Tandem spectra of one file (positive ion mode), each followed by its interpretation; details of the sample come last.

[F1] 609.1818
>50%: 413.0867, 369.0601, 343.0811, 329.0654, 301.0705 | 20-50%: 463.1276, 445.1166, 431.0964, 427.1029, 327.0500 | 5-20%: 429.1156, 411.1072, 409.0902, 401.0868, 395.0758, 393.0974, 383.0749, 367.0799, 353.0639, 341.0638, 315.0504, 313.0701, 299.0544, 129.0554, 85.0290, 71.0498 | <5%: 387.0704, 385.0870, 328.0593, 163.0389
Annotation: Likely formula C28H32O15 ([M+H]+, ion C28H33O15+). Confidence 0.92. Retention time: 4.9 min.
Assigned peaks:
- 431.0964 C21H19O10+
- 427.1029 C22H19O9+
- 413.0867 C21H17O9+
- 411.1072 C22H19O8+
- 401.0868 C20H17O9+
- 383.0749 C20H15O8+
- 369.0601 C19H13O8+
- 367.0799 C20H15O7+
- 343.0811 C18H15O7+
- 329.0654 C17H13O7+
- 327.0500 C17H11O7+
- 315.0504 C16H11O7+
- 313.0701 C17H13O6+
- 301.0705 C16H13O6+
- 299.0544 C16H11O6+
- 163.0389 C9H7O3+
- 129.0554 C6H9O3+
- 85.0290 C4H5O2+
- 71.0498 C4H7O+

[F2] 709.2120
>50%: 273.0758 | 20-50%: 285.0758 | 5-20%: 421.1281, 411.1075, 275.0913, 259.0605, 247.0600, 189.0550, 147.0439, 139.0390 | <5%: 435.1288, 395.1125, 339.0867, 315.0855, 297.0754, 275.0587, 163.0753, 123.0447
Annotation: Likely formula C36H36O15 ([M+H]+, ion C36H37O15+). Likely class: Flavonoids. Confidence 0.98. Retention time: 4.7 min.
Assigned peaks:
- 435.1288 C21H23O10+
- 421.1281 C24H21O7+
- 411.1075 C22H19O8+
- 395.1125 C22H19O7+
- 339.0867 C19H15O6+
- 297.0754 C17H13O5+
- 285.0758 C16H13O5+
- 275.0913 C15H15O5+
- 273.0758 C15H13O5+
- 259.0605 C14H11O5+
- 247.0600 C13H11O5+
- 189.0550 C11H9O3+
- 147.0439 C9H7O2+
- 139.0390 C7H7O3+
Chance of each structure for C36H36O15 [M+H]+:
- 0.12 OCC1OC(Oc2cc(O)cc3c2C(c2c(O)cc(O)c4c2OC(c2ccc(O)c(O)c2)CC4)CC(c2ccc(O)c(O)c2)O3)C(O)C(O)C1O (in silico)
- 0.88 something else

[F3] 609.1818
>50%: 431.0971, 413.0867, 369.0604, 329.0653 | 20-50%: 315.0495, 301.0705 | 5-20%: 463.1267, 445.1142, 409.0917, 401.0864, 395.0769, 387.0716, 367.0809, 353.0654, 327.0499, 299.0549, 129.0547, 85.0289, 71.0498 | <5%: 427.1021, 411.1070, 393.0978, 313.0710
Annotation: Likely formula C28H32O15 ([M+H]+, ion C28H33O15+). Confidence 0.93. Retention time: 4.9 min.
Assigned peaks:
- 445.1142 C22H21O10+
- 431.0971 C21H19O10+
- 427.1021 C22H19O9+
- 413.0867 C21H17O9+
- 401.0864 C20H17O9+
- 387.0716 C19H15O9+
- 369.0604 C19H13O8+
- 367.0809 C20H15O7+
- 353.0654 C19H13O7+
- 329.0653 C17H13O7+
- 327.0499 C17H11O7+
- 315.0495 C16H11O7+
- 301.0705 C16H13O6+
- 299.0549 C16H11O6+
- 129.0547 C6H9O3+
- 85.0289 C4H5O2+
- 71.0498 C4H7O+

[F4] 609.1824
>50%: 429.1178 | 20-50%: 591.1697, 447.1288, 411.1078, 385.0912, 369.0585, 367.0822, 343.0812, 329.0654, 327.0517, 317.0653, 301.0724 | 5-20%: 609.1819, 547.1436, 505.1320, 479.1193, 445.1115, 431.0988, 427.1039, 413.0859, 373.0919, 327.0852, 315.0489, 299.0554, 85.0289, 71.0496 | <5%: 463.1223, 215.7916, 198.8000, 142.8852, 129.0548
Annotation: Likely formula C28H32O15 ([M+H]+, ion C28H33O15+). Likely class: Flavonoids. Confidence 0.90. Retention time: 5.0 min.
Assigned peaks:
- 609.1819 precursor
- 591.1697 C28H31O14+
- 547.1436 C26H27O13+
- 505.1320 C24H25O12+
- 479.1193 C22H23O12+
- 463.1223 C22H23O11+
- 447.1288 C22H23O10+
- 445.1115 C22H21O10+
- 431.0988 C21H19O10+
- 429.1178 C22H21O9+
- 427.1039 C22H19O9+
- 413.0859 C21H17O9+
- 411.1078 C22H19O8+
- 385.0912 C20H17O8+
- 373.0919 C19H17O8+
- 367.0822 C20H15O7+
- 343.0812 C18H15O7+
- 329.0654 C17H13O7+
- 327.0852 C18H15O6+
- 327.0517 C17H11O7+
- 317.0653 C16H13O7+
- 315.0489 C16H11O7+
- 301.0724 C16H13O6+
- 299.0554 C16H11O6+
- 129.0548 C6H9O3+
- 85.0289 C4H5O2+
- 71.0496 C4H7O+

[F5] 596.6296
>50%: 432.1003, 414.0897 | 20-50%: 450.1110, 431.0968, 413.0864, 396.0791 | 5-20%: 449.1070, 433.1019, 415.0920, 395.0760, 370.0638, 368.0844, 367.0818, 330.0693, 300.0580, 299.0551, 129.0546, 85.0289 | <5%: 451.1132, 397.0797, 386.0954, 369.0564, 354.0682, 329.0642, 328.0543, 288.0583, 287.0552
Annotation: Unassigned. Retention time: 4.8 min.

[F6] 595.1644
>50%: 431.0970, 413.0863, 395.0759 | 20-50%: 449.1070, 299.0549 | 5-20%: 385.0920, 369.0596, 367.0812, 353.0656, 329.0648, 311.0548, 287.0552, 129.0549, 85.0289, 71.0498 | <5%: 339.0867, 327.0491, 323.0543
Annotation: The ion is C27H31O15+. Likely class: Flavonoids. Confidence 1.00. Retention time: 4.9 min.
Assigned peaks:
- 449.1070 C21H21O11+
- 431.0970 C21H19O10+
- 413.0863 C21H17O9+
- 385.0920 C20H17O8+
- 369.0596 C19H13O8+
- 367.0812 C20H15O7+
- 353.0656 C19H13O7+
- 329.0648 C17H13O7+
- 327.0491 C17H11O7+
- 311.0548 C17H11O6+
- 299.0549 C16H11O6+
- 287.0552 C15H11O6+
- 129.0549 C6H9O3+
- 85.0289 C4H5O2+
- 71.0498 C4H7O+

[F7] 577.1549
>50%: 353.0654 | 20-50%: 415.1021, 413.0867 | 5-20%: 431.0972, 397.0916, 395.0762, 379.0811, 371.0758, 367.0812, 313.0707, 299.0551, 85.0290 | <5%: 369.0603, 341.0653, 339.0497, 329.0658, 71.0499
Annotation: The ion is C27H29O14+. Likely class: Flavonoids. Confidence 1.00. Retention time: 4.7 min.
Assigned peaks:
- 431.0972 C21H19O10+
- 415.1021 C21H19O9+
- 413.0867 C21H17O9+
- 397.0916 C21H17O8+
- 395.0762 C21H15O8+
- 379.0811 C21H15O7+
- 371.0758 C19H15O8+
- 369.0603 C19H13O8+
- 367.0812 C20H15O7+
- 353.0654 C19H13O7+
- 313.0707 C17H13O6+
- 299.0551 C16H11O6+
- 85.0290 C4H5O2+
- 71.0499 C4H7O+

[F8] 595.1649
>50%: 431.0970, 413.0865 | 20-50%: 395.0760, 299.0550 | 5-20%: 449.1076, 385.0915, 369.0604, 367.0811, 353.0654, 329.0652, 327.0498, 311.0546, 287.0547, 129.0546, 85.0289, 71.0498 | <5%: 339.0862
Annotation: The ion is C27H31O15+. Likely class: Flavonoids. Confidence 1.00. Retention time: 4.8 min.
Assigned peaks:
- 449.1076 C21H21O11+
- 431.0970 C21H19O10+
- 413.0865 C21H17O9+
- 385.0915 C20H17O8+
- 369.0604 C19H13O8+
- 367.0811 C20H15O7+
- 353.0654 C19H13O7+
- 329.0652 C17H13O7+
- 327.0498 C17H11O7+
- 311.0546 C17H11O6+
- 299.0550 C16H11O6+
- 287.0547 C15H11O6+
- 129.0546 C6H9O3+
- 85.0289 C4H5O2+
- 71.0498 C4H7O+

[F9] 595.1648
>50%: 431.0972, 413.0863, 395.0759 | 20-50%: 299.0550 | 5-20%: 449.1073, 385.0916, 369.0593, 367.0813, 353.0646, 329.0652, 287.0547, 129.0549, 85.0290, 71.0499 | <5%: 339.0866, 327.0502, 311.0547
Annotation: The ion is C27H31O15+. Likely class: Flavonoids. Confidence 1.00. Retention time: 4.9 min.
Assigned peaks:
- 449.1073 C21H21O11+
- 431.0972 C21H19O10+
- 413.0863 C21H17O9+
- 385.0916 C20H17O8+
- 369.0593 C19H13O8+
- 367.0813 C20H15O7+
- 353.0646 C19H13O7+
- 329.0652 C17H13O7+
- 327.0502 C17H11O7+
- 311.0547 C17H11O6+
- 299.0550 C16H11O6+
- 287.0547 C15H11O6+
- 129.0549 C6H9O3+
- 85.0290 C4H5O2+
- 71.0499 C4H7O+

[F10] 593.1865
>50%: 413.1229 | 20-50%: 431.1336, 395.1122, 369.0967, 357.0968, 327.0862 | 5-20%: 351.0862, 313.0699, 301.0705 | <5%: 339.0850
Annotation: The ion is C28H33O14+. Likely class: Flavonoids. Confidence 1.00. Retention time: 4.8 min.
Assigned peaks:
- 431.1336 C22H23O9+
- 413.1229 C22H21O8+
- 395.1122 C22H19O7+
- 369.0967 C20H17O7+
- 357.0968 C19H17O7+
- 351.0862 C20H15O6+
- 339.0850 C19H15O6+
- 327.0862 C18H15O6+
- 313.0699 C17H13O6+
- 301.0705 C16H13O6+

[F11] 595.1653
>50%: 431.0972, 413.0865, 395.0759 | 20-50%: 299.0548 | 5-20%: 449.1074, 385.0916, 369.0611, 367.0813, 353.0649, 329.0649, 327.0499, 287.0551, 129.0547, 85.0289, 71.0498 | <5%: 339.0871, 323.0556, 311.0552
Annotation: The ion is C27H31O15+. Likely class: Flavonoids. Confidence 1.00. Retention time: 4.8 min.
Assigned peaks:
- 449.1074 C21H21O11+
- 431.0972 C21H19O10+
- 413.0865 C21H17O9+
- 385.0916 C20H17O8+
- 369.0611 C19H13O8+
- 367.0813 C20H15O7+
- 353.0649 C19H13O7+
- 329.0649 C17H13O7+
- 327.0499 C17H11O7+
- 311.0552 C17H11O6+
- 299.0548 C16H11O6+
- 287.0551 C15H11O6+
- 129.0547 C6H9O3+
- 85.0289 C4H5O2+
- 71.0498 C4H7O+

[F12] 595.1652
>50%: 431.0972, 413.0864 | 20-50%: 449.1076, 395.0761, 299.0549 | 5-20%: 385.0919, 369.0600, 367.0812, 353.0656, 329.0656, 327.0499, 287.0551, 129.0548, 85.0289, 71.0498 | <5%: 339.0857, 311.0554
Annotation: The ion is C27H31O15+. Likely class: Flavonoids. Confidence 1.00. Retention time: 4.8 min.
Assigned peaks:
- 449.1076 C21H21O11+
- 431.0972 C21H19O10+
- 413.0864 C21H17O9+
- 385.0919 C20H17O8+
- 369.0600 C19H13O8+
- 367.0812 C20H15O7+
- 353.0656 C19H13O7+
- 329.0656 C17H13O7+
- 327.0499 C17H11O7+
- 299.0549 C16H11O6+
- 287.0551 C15H11O6+
- 129.0548 C6H9O3+
- 85.0289 C4H5O2+
- 71.0498 C4H7O+

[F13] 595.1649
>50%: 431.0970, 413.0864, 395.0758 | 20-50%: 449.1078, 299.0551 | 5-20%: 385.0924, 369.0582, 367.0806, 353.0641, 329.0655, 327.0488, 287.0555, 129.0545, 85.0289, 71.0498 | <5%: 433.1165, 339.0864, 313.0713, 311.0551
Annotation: The ion is C27H31O15+. Likely class: Flavonoids. Confidence 1.00. Retention time: 4.9 min.
Assigned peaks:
- 449.1078 C21H21O11+
- 431.0970 C21H19O10+
- 413.0864 C21H17O9+
- 385.0924 C20H17O8+
- 367.0806 C20H15O7+
- 353.0641 C19H13O7+
- 339.0864 C19H15O6+
- 329.0655 C17H13O7+
- 327.0488 C17H11O7+
- 311.0551 C17H11O6+
- 299.0551 C16H11O6+
- 287.0555 C15H11O6+
- 129.0545 C6H9O3+
- 85.0289 C4H5O2+
- 71.0498 C4H7O+

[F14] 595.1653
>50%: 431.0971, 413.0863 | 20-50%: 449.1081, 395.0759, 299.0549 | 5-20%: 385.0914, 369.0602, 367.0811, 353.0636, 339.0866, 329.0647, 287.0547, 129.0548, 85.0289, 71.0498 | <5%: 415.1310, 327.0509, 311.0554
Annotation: The ion is C27H31O15+. Likely class: Flavonoids. Confidence 1.00. Retention time: 4.7 min.
Assigned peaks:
- 449.1081 C21H21O11+
- 431.0971 C21H19O10+
- 413.0863 C21H17O9+
- 385.0914 C20H17O8+
- 369.0602 C19H13O8+
- 367.0811 C20H15O7+
- 339.0866 C19H15O6+
- 329.0647 C17H13O7+
- 327.0509 C17H11O7+
- 299.0549 C16H11O6+
- 287.0547 C15H11O6+
- 129.0548 C6H9O3+
- 85.0289 C4H5O2+
- 71.0498 C4H7O+

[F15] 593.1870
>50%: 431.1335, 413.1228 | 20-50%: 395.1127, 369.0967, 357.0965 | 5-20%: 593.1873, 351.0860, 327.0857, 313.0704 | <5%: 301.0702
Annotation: The ion is C28H33O14+. Likely class: Flavonoids. Confidence 1.00. Retention time: 4.9 min.
Assigned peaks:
- 593.1873 precursor
- 431.1335 C22H23O9+
- 413.1228 C22H21O8+
- 395.1127 C22H19O7+
- 369.0967 C20H17O7+
- 357.0965 C19H17O7+
- 351.0860 C20H15O6+
- 327.0857 C18H15O6+
- 313.0704 C17H13O6+
- 301.0702 C16H13O6+

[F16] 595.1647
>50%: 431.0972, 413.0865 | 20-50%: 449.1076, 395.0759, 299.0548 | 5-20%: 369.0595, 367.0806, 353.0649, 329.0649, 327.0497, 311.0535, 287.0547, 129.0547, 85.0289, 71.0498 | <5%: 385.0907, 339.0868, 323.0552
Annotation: The ion is C27H31O15+. Likely class: Flavonoids. Confidence 1.00. Retention time: 4.8 min.
Assigned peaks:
- 449.1076 C21H21O11+
- 431.0972 C21H19O10+
- 413.0865 C21H17O9+
- 385.0907 C20H17O8+
- 369.0595 C19H13O8+
- 367.0806 C20H15O7+
- 353.0649 C19H13O7+
- 339.0868 C19H15O6+
- 329.0649 C17H13O7+
- 327.0497 C17H11O7+
- 299.0548 C16H11O6+
- 287.0547 C15H11O6+
- 129.0547 C6H9O3+
- 85.0289 C4H5O2+
- 71.0498 C4H7O+

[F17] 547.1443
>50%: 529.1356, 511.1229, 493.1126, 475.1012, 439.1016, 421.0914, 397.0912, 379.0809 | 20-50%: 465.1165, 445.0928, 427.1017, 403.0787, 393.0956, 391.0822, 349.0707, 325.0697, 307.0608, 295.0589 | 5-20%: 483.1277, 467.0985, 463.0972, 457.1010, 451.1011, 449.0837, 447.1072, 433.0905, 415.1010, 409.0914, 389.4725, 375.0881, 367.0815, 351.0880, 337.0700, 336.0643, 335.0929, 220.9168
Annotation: The ion is C26H27O13+. Likely class: Flavonoids. Confidence 1.00. Retention time: 4.8 min.
Assigned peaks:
- 529.1356 C26H25O12+
- 511.1229 C26H23O11+
- 493.1126 C26H21O10+
- 483.1277 C25H23O10+
- 475.1012 C26H19O9+
- 467.0985 C24H19O10+
- 465.1165 C25H21O9+
- 451.1011 C24H19O9+
- 447.1072 C25H19O8+
- 445.0928 C25H17O8+
- 439.1016 C23H19O9+
- 433.0905 C24H17O8+
- 427.1017 C22H19O9+
- 421.0914 C23H17O8+
- 415.1010 C21H19O9+
- 409.0914 C22H17O8+
- 397.0912 C21H17O8+
- 393.0956 C22H17O7+
- 379.0809 C21H15O7+
- 367.0815 C20H15O7+
- 351.0880 C20H15O6+
- 349.0707 C20H13O6+
- 337.0700 C19H13O6+
- 335.0929 C20H15O5+
- 325.0697 C18H13O6+
- 307.0608 C18H11O5+
- 295.0589 C17H11O5+

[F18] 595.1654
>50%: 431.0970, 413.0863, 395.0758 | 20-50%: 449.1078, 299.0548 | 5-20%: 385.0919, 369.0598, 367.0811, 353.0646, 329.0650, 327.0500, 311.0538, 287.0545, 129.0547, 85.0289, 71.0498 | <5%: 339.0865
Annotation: The ion is C27H31O15+. Likely class: Flavonoids. Confidence 1.00. Retention time: 4.9 min.
Assigned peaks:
- 449.1078 C21H21O11+
- 431.0970 C21H19O10+
- 413.0863 C21H17O9+
- 385.0919 C20H17O8+
- 369.0598 C19H13O8+
- 367.0811 C20H15O7+
- 353.0646 C19H13O7+
- 329.0650 C17H13O7+
- 327.0500 C17H11O7+
- 311.0538 C17H11O6+
- 299.0548 C16H11O6+
- 287.0545 C15H11O6+
- 129.0547 C6H9O3+
- 85.0289 C4H5O2+
- 71.0498 C4H7O+

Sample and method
Species: Schizachyrium scoparium
MS platform: Orbitrap Fusion
Study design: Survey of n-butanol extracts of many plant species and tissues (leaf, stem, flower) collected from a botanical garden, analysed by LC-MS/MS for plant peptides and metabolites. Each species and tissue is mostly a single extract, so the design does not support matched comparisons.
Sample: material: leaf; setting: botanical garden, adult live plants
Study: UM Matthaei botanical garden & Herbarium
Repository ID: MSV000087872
